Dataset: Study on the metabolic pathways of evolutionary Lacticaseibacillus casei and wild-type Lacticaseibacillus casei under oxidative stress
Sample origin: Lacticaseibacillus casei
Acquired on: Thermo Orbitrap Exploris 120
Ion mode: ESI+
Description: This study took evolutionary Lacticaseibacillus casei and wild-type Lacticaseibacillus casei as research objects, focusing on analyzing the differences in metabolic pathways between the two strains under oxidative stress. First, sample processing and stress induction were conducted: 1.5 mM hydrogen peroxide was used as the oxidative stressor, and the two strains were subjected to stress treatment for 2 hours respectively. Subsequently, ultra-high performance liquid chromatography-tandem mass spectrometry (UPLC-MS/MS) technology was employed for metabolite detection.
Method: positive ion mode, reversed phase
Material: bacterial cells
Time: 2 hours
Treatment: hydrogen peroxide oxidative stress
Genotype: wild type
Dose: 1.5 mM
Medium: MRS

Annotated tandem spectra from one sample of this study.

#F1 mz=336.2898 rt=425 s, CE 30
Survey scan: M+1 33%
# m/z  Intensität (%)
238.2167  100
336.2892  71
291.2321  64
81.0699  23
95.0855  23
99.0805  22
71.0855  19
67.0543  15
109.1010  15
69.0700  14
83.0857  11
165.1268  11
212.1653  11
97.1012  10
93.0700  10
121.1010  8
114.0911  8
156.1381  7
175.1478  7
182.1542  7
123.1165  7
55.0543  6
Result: Ion C21H38NO2+, likely [M+H]+ of C21H37NO2; structure open.

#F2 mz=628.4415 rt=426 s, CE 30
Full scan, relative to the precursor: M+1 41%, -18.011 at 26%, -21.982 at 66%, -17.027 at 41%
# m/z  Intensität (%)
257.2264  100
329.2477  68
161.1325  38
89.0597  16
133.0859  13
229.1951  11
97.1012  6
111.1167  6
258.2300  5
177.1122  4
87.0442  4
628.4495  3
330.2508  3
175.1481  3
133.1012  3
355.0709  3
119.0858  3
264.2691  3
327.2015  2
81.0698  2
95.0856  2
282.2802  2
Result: Ion C34H62NO9+, likely [M+NH4]+ of C34H58O9; structure open. Likely class: Prenol lipids.
Chance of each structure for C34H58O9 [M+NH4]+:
  CC(C)C1=CC2=CCC3C(C)(C(=O)OCCOCCOCCOCCOCCOCCOCCO)CCCC3(C)C2CC1 (in silico) 17%
  not listed 83%

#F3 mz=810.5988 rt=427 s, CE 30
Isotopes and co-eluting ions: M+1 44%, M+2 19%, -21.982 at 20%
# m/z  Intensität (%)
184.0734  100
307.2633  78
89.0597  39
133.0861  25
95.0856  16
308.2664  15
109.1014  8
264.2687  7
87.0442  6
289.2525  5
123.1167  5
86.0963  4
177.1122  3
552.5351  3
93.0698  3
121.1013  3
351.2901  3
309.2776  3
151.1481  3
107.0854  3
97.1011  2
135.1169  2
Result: Fragments are those of a phosphatidylcholine. Mass fits PC 38:4, C46H84NO8P, as [M+H]+.

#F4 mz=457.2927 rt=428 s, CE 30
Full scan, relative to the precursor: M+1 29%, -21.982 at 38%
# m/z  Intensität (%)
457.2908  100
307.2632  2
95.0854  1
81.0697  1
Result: Ion C26H42NaO5+, likely [M+Na]+ of C26H42O5; structure open. Another ion of the same compound would help confirm this.

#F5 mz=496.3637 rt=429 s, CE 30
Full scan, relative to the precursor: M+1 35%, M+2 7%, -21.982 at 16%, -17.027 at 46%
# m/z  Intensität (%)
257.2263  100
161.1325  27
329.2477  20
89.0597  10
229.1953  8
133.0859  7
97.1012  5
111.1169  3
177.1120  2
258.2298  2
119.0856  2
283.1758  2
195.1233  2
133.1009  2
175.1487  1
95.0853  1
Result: Ion C28H50NO6+, likely [M+NH4]+ of C28H46O6; structure open. Likely class: Prenol lipids.
Chance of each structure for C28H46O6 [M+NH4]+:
  CC(C)C1=CC2=CCC3C(C)(C(=O)OCCOCCOCCOCCO)CCCC3(C)C2CC1 (in silico) 7%
  C=CC1(C)CCC2C(=CCC3C(C)(C(=O)OCCOCCOCCOCCO)CCCC23C)C1 (in silico) 6%
  not listed 87%

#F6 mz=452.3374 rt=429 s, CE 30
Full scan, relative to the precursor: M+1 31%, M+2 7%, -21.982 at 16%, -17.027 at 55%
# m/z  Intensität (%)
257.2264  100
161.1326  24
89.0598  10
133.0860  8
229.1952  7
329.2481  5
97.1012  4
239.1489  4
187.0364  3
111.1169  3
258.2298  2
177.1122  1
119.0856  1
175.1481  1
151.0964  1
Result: Ion C26H46NO5+, likely [M+NH4]+ of C26H42O5; structure open. Likely class: Prenol lipids.
Chance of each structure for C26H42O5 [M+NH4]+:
  CC(C)C1=CC2=C(CC1)C1(C)CCCC(C)(C(=O)OCCOCCOCCO)C1CC2 39%
  C=CC1(C)CCC2C(=CCC3C(C)(C(=O)OCCOCCOCCO)CCCC23C)C1 17%
  not listed 44%

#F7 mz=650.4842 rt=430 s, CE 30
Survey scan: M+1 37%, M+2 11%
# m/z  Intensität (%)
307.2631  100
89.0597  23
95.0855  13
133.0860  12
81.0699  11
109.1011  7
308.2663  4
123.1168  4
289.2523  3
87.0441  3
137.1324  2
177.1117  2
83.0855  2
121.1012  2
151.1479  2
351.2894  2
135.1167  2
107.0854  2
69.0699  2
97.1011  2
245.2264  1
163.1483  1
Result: Ion C34H68NO10+, likely [M+NH4]+ of C34H64O10; structure open. Likely class: Fatty Acyls.
Chance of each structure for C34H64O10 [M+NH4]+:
  CCCCCC=CCC=CCCCCCCCC(=O)OCCOCCOCCOCCOCCOCCOCCOCCO (in silico) 19%
  not listed 81%

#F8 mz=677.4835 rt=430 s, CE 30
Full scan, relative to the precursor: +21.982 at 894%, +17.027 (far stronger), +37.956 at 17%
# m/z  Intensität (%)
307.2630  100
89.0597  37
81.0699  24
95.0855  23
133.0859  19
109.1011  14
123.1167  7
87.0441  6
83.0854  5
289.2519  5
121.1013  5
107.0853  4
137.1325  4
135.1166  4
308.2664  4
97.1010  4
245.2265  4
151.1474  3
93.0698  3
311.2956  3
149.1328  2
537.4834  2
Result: The ion is C36H69O11+. Another ion of the same compound would help confirm this.
